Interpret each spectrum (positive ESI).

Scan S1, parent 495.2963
strong (>30%): 495.2973 [C28H39N4O4+ precursor]
medium (5-30%): 225.0915 [C15H13O2+] 253.0890 466.2694 [C27H36N3O4+ loss of CH3N]
weak (<5%): 112.1122 [C7H14N+] 129.1398 [C7H17N2+] 155.1167 [C8H15N2O+] 169.1317 177.0116 211.0754 [C14H11O2+] 213.0870 [C9H13N2O4+] 214.0955 219.0679 226.0943 229.2052 252.1047 254.0844 259.0320 271.0900 309.1177 324.1595 [C20H22NO3+ loss of C8H17N3O] 338.1119 [C18H16N3O4+ loss of C10H23N] 340.6501 350.1765 [C22H24NO3+ loss of C6H15N3O] 375.2531 407.2482 410.2401 421.2091 [C25H29N2O4+ loss of C3H10N2] 422.2098 424.2588 [C25H34N3O3+ loss of C3H5NO] 438.2357 [C25H32N3O4+ loss of C3H7N] 452.2535 [C26H34N3O4+ loss of C2H5N] 453.2610 467.2716 478.2697 [C28H36N3O4+ loss of NH3] 493.2757
Interpretation: Ion C28H39N4O4+, likely [M+H]+ of C28H38N4O4; structure open. Estimated probability 0.95. Eluted at 138 s.
Chance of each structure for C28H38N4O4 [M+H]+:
- O=C1CC2NCCCNCCCCN(CCCN1)C(=O)CCc1ccc(O)c(c1)Oc1ccc2cc1 (in silico), p=8%
- O=C1CC2NCCCNCCCCN(CCCN1)C(=O)C(Cc1ccc(O)cc1)c1cc2ccc1O (in silico), p=3%
- not listed, p=89%

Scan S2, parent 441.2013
strong (>30%): 177.0545 [C10H9O3+] 265.1548 [C14H21N2O3+ loss of C10H8O3] 441.2022 [C24H29N2O6+ precursor]
medium (5-30%): 145.0285 [C9H5O2+] 178.0574 266.1563
weak (<5%): 117.0330 [C8H5O+] 146.0300 149.0599 [C9H9O2+] 179.0573 291.1354 [C15H19N2O4+ loss of C9H10O2]
Interpretation: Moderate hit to Diferuloyl putrescine, c1(OC)cc(C=CC(=O)NCCCCNC(=O)C=Cc2ccc(O)c(OC)c2)ccc1O; C24H28N2O6 as [M+H]+. The formula is firmer than the structure. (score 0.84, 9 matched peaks). Eluted at 208 s.

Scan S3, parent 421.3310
strong (>30%): 385.3094 [C26H41O2+ loss of 2 H2O] 403.3233 [C26H43O3+ loss of H2O]
medium (5-30%): 89.0594 105.0691 [C8H9+] 121.1014 [C9H13+] 129.0915 [C7H13O2+] 137.0967 [C9H13O+] 143.0862 [C11H11+] 146.9809 159.1188 160.1219 167.1462 173.1045 173.1383 180.9919 181.1040 185.1326 [C14H17+] 204.1788 213.1201 215.1263 [C11H19O4+] 227.1773 241.2017 245.1547 253.1957 257.1828 260.2101 263.2032 281.2306 282.2149 349.2721 [C22H37O3+ loss of C4H8O] 356.6948 367.2997 [C26H39O+ loss of 3 H2O] 381.4709 386.3252 405.3252 419.1886
Interpretation: Ion formula C26H45O4+; adduct and structure open. Likely class: Steroids and steroid derivatives. Estimated probability 0.99. Eluted at 267 s.
Chance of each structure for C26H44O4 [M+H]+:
- Obeticholic acid, CCC1C(O)C2C3CCC(C(C)CCC(=O)O)C3(C)CCC2C2(C)CCC(O)CC12, p=13%
- COC(=O)CCC(C)C1CCC2C3C(CCC12C)C1(C)CCC(O)CC1CC3(C)O, p=6%
- CCOC(=O)CCC(C)C1CCC2C3C(O)CC4CC(O)CCC4(C)C3CCC12C, p=5%
- not listed, p=76%

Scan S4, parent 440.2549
strong (>30%): 294.2170 [C16H28N3O2+ loss of C9H6O2] 440.2550 [C25H34N3O4+ precursor]
medium (5-30%): 147.0417 206.1151 [C7H16N3O4+] 207.1199 223.1400 277.1899 [C16H25N2O2+ loss of C9H9NO2] 295.2188
weak (<5%): 119.0497 [C8H7O+] 136.0730 175.0396 [C10H7O3+] 180.9822 213.0994 226.1516 235.1329 [C14H19O3+] 236.1057 [C16H14NO+] 274.1502 275.1768 [C16H23N2O2+ loss of C9H11NO2] 277.1126 283.9176 297.1074 301.0570 314.0571 321.0939 328.2198 338.0518 340.0807 378.0615 378.1281 379.1773 399.0681 423.2388 425.2372 431.0038 435.2536 437.9650
Interpretation: Ion C25H34N3O4+, likely [M+H]+ of C25H33N3O4; structure open. Estimated probability 0.91. Eluted at 159 s.
Chance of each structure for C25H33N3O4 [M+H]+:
- O=C(C=Cc1ccc(O)cc1)NCCCCNCCCNC(=O)CCc1ccc(O)cc1 (in silico), p=19%
- O=C(C=Cc1ccc(O)cc1)NCCCNCCCCNC(=O)CCc1ccc(O)cc1 (in silico), p=3%
- not listed, p=78%

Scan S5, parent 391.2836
strong (>30%): 337.2555 [C24H33O+ loss of 3 H2O] 355.2642 [C24H35O2+ loss of 2 H2O] 356.2680 373.2750 [C24H37O3+ loss of H2O]
medium (5-30%): 147.1202 159.1173 [C12H15+] 161.1290 173.1289 175.1511 203.1469 227.1807 [C17H23+ loss of C7H16O4] 239.1712 259.1749 299.0607 309.2599 [C23H33+ loss of CH6O4] 338.2587 345.0885 349.0107 357.2730 373.2238 374.2748 389.2152 389.2523
weak (<5%): 141.9915 145.1050 151.0961 [C6H15O4+] 182.1369 192.1457 229.0571 274.0595 282.0522 311.2043 311.9398 342.9839 373.1383 389.1180
Interpretation: Ion formula C24H39O4+; adduct and structure open. Likely class: Steroids and steroid derivatives. Estimated probability 1.00. Eluted at 292 s.

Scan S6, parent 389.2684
strong (>30%): 335.2354 [C24H31O+ loss of 3 H2O] 353.2471 [C24H33O2+ loss of 2 H2O] 371.2572 [C24H35O3+ loss of H2O] 389.2682 [C24H37O4+ precursor]
medium (5-30%): 143.0841 157.1010 [C12H13+] 159.1135 183.1177 [C14H15+] 193.1242 225.1641 [C17H21+ loss of C7H16O4] 227.1440 [C16H19O+ loss of C8H18O3] 235.1502 245.1546 [C16H21O2+ loss of C8H16O2] 253.1599 271.1733 311.2016 [C21H27O2+ loss of C3H10O2] 317.2254 [C24H29+ loss of H8O4] 336.2398 354.2546 355.2642 372.2598
weak (<5%): 95.0865 [C7H11+] 135.1174 [C10H15+] 145.0995 147.0801 155.0836 181.1011 [C14H13+] 185.1302 199.1460 215.1456 217.1550 223.1474 225.1259 243.1381 [C16H19O2+ loss of C8H18O2] 281.1895 297.1839
Interpretation: Ion formula C24H37O4+; adduct and structure open. Estimated probability 1.00. Eluted at 252 s.

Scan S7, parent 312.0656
strong (>30%): 149.0597 [C9H9O2+ loss of C6H6NNaOS] 312.0682 [C15H15NNaO3S+ precursor]
medium (5-30%): 105.0344 [C7H5O+] 105.0567 165.1249 203.0282 258.9891
weak (<5%): 120.9828 123.0923 124.0678 125.0323 130.0844 137.0544 149.0320 154.1212 156.0085 175.0400 177.0587 182.0800 191.0995 206.9692 222.0612 224.0322 227.0348 245.0273 258.0099 267.0767 287.0183 291.9615 298.0217 306.9363
Interpretation: Ion C15H15NNaO3S+, likely [M+Na]+ of C15H15NO3S; structure open. This ion alone may not settle the call. Estimated probability 0.92. Eluted at 185 s.

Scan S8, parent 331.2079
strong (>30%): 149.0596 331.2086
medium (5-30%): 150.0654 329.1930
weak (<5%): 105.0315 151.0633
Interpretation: No annotation. Eluted at 188 s.

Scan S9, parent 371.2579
strong (>30%): 353.2477 [C24H33O2+ loss of H2O] 371.2574 [C24H35O3+ precursor]
medium (5-30%): 81.0616 90.9741 105.0310 105.0694 [C8H9+] 131.0889 143.0154 149.0591 [C9H9O2+] 157.0825 159.1174 [C12H15+] 170.9948 173.0220 177.1257 197.1306 199.1302 208.1242 209.1527 [C13H21O2+ loss of C11H14O] 211.1452 213.1556 225.1506 236.0845 252.1865 259.9099 260.0823 262.0473 268.1738 286.1242 336.2495 339.2230 348.7211 349.1613 349.1953 353.2018 354.2615 369.1853
Interpretation: Ion formula C24H35O3+; adduct and structure open. Estimated probability 0.92. Eluted at 216 s.

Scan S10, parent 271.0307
strong (>30%): 156.0109 [C6H6NO2S+ (*S(=O)(=O)c1ccc(N)cc1)] 271.0316 [C9H11N4O2S2+ precursor]
medium (5-30%): 92.0500 [C6H6N+ (*c1ccc(N)cc1)] 108.0437 [C6H6NO+ loss of C3H5N3OS2] 157.0142
weak (<5%): 116.0269 [C3H6N3S+ loss of C6H5NO2S] 202.0155 238.0352 269.1741
Interpretation: Level 2: sulfamethizole | C9H10N4O2S2 | [M+H]+ | Cc1nnc(NS(=O)(=O)c2ccc(N)cc2)s1. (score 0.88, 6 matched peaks). Eluted at 129 s.

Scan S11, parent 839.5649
strong (>30%): 431.2756 432.2771 839.5618 [C48H80NaO10+ precursor]
medium (5-30%): 355.2656 [C24H35O2+] 356.2646 373.2736 374.2748 427.3231 [C28H43O3+] 431.2117 433.2882 449.2874 837.2656
weak (<5%): 253.1951 270.2242 337.1089 355.1994 365.1198 375.2794 409.1028 412.0345 426.3228 428.3034 432.1923 450.2918 476.5606 534.1613 541.2342 583.1923 614.6529 632.4246 659.8564 668.9065 679.3269 691.1583 818.5787 819.5935
Interpretation: Ion formula C48H80NaO10+; adduct and structure open. Estimated probability 1.00. Eluted at 273 s.

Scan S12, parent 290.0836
strong (>30%): 107.0494 [C7H7O+ loss of C8H9NO2S] 154.0314 [C7H8NOS+ loss of C8H8O2] 184.0425 [C8H10NO2S+ loss of C7H6O] 196.0435 [C9H10NO2S+ loss of C6H6O] 290.0830 [C15H16NO3S+ precursor]
medium (5-30%): 108.0533 110.0572 139.0206 [C7H7OS+ loss of C8H9NO2] 142.0270 151.0622 152.0709 [C8H10NO2+ loss of C7H6OS] 185.0466 197.0063 197.0507 214.0470
weak (<5%): 107.1273 109.0504 117.0906 124.0771 150.9881 172.0661 179.0430 196.2436 198.0439 207.0231 208.1064 220.9772 227.0339 228.0409 237.0221 247.0152 258.0442 261.0023 264.8379 267.0793 272.0905
Interpretation: Ion C15H16NO3S+, likely [M+H]+ of C15H15NO3S; structure open. Estimated probability 0.97. Eluted at 185 s.

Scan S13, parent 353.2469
strong (>30%): 271.1681 [C18H23O2+ loss of C6H10] 335.2367 [C24H31O+ loss of H2O] 353.2488 [C24H33O2+ precursor]
medium (5-30%): 143.0873 145.1004 [C11H13+] 155.0852 [C12H11+ loss of C12H22O2] 157.1005 [C12H13+ loss of C12H20O2] 159.1178 [C12H15+ loss of C12H18O2] 169.1000 [C13H13+ loss of C11H20O2] 171.1160 [C13H15+ loss of C11H18O2] 181.1025 [C14H13+ loss of C10H20O2] 183.1194 185.1328 [C14H17+ loss of C10H16O2] 196.1232 209.1337 [C16H17+ loss of C8H16O2] 224.1517 225.1624 [C17H21+ loss of C7H12O2] 226.1661 227.1402 235.1483 [C18H19+ loss of C6H14O2] 245.1536 [C16H21O2+ loss of C8H12] 253.1577 [C18H21O+ loss of C6H12O] 285.1838 [C19H25O2+ loss of C5H8] 297.1858 [C20H25O2+ loss of C4H8] 317.2272 [C24H29+ loss of 2 H2O] 336.2367
weak (<5%): 93.0673 119.0833 147.1196 170.1100 182.1079 199.1446 261.1619 263.1793 [C20H23+ loss of C4H10O2] 266.7015 351.2177
Interpretation: Ion formula C24H33O2+; adduct and structure open. Estimated probability 1.00. Eluted at 252 s.

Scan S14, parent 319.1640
strong (>30%): 148.0756 [C9H10NO+ loss of C8H13NO3] 166.0862 [C9H12NO2+ loss of C8H11NO2] 194.0807 [C10H12NO3+ loss of C7H11NO] 301.1530 [C17H21N2O3+ loss of H2O] 304.1147 319.1637 [C17H23N2O4+ precursor]
medium (5-30%): 121.1002 [C9H13+ loss of C8H10N2O4] 124.0728 134.0580 136.0742 149.0772 150.0663 165.0675 167.0889 168.0948 175.0237 176.0723 177.0705 [C14H9+ loss of C3H14N2O4] 185.0678 190.0842 197.1089 [C13H13N2+ loss of C4H10O4] 216.1006 [C13H14NO2+ loss of C4H9NO2] 230.1242 258.1091 261.0899 264.7963 265.7480 273.1614 [C16H21N2O2+ loss of CH2O2] 274.1615 275.0650 276.1208 286.1024 291.1697 [C16H23N2O3+ loss of CO] 295.8450 302.1069 302.1584
Interpretation: Ion C17H23N2O4+, likely [M+H]+ of C17H22N2O4; structure open. Estimated probability 0.91. Eluted at 192 s.

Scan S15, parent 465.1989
strong (>30%): 465.2000 [C24H30N2NaO6+ precursor]
medium (5-30%): 154.0226 265.0677 [C11H14NaO6+] 421.1567
weak (<5%): 99.9935 118.0839 171.1184 194.9790 212.1244 [C9H19NNaO3+] 216.0347 234.0396 [C11H8NO5+] 246.0949 [C8H17NNaO6+] 262.0440 265.1487 269.0327 280.1630 281.1226 283.9966 303.0264 304.0541 307.1919 [C18H27O4+ loss of C6H3N2NaO2] 309.1509 313.1761 321.1903 330.1422 350.1787 354.1285 [C18H21NNaO5+ loss of C6H9NO] 355.1180 359.2341 363.0824 [C19H16NaO6+ loss of C5H14N2] 369.1666 [C20H26NaO5+ loss of C4H4N2O] 372.4583 392.0857 419.8725 443.0353 459.2243
Interpretation: Ion C24H30N2NaO6+, likely [M+Na]+ of C24H30N2O6; structure open. This ion alone may not settle the call. Estimated probability 0.91. Eluted at 197 s.

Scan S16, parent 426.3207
strong (>30%): 355.2631 [C24H35O2+ loss of H9NO3] 373.2738 [C24H37O3+ loss of 2 H2O + NH3]
medium (5-30%): 356.2679 374.2769 411.2229 426.3204 [C24H44NO5+ precursor]
weak (<5%): 133.0994 145.1000 [C11H13+] 147.1162 [C11H15+] 159.1164 [C12H15+] 171.1168 [C13H15+] 173.1306 185.1310 199.1460 213.1623 [C16H21+] 227.1804 [C17H23+ loss of C7H21NO5] 239.1815 245.1528 254.2010 259.1675 261.1817 313.2148 337.2495 357.2681 391.2844 [C24H39O4+ loss of H2O + NH3] 410.2570
Interpretation: cholic acid, C24H40O5, [M+NH4]+, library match (level 2). SMILES CC(CCC(=O)O)C1CCC2C3C(O)CC4CC(O)CCC4(C)C3CC(O)C12C. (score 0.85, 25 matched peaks). Eluted at 271 s.

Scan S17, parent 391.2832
strong (>30%): 355.2635 [C24H35O2+ loss of 2 H2O]
medium (5-30%): 117.0737 119.0853 [C9H11+] 121.0982 147.1181 [C11H15+] 149.1325 [C11H17+] 159.1145 213.1601 241.1936 [C18H25+ loss of C6H14O4] 261.1833 [C17H25O2+ loss of C7H14O2] 337.2517 [C24H33O+ loss of 3 H2O] 353.2511 356.2678 357.2692 373.2774 374.2813 389.2720
weak (<5%): 95.0886 105.0691 143.0834 145.1020 149.0239 157.0992 158.1073 161.1355 189.1272 193.1209 201.1659 211.1490 215.1782 226.1710 227.1759 232.1294 319.2404 [C24H31+ loss of H8O4] 354.2481 371.2575
Interpretation: Ion formula C24H39O4+; adduct and structure open. Estimated probability 1.00. Eluted at 235 s.

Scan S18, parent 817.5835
strong (>30%): 355.2631 [C24H35O2+] 373.2745 [C24H37O3+]
medium (5-30%): 245.1528 [C16H21O2+] 337.2504 [C24H33O+] 356.2673 374.2781 799.5756 [C48H79O9+ loss of H2O] 817.5841 [C48H81O10+ precursor]
weak (<5%): 185.1331 213.1644 [C16H21+] 227.1783 273.1843 357.2697 375.2799 391.2857 800.5727
Interpretation: Ion formula C48H81O10+; adduct and structure open. Estimated probability 1.00. Eluted at 271 s.
Chance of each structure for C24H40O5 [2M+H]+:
- cholic acid, CC(CCC(=O)O)C1CCC2C3C(O)CC4CC(O)CCC4(C)C3CC(O)C12C, p=30%
- not listed, p=70%

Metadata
Sample origin: Homo sapiens
Instrument: impact
Clinical group: healthy
Method: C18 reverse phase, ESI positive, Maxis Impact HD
Extract: ethanol-water (9:1)
Time: day 18
Material: feces
Study: Malawi Legume Study
Repository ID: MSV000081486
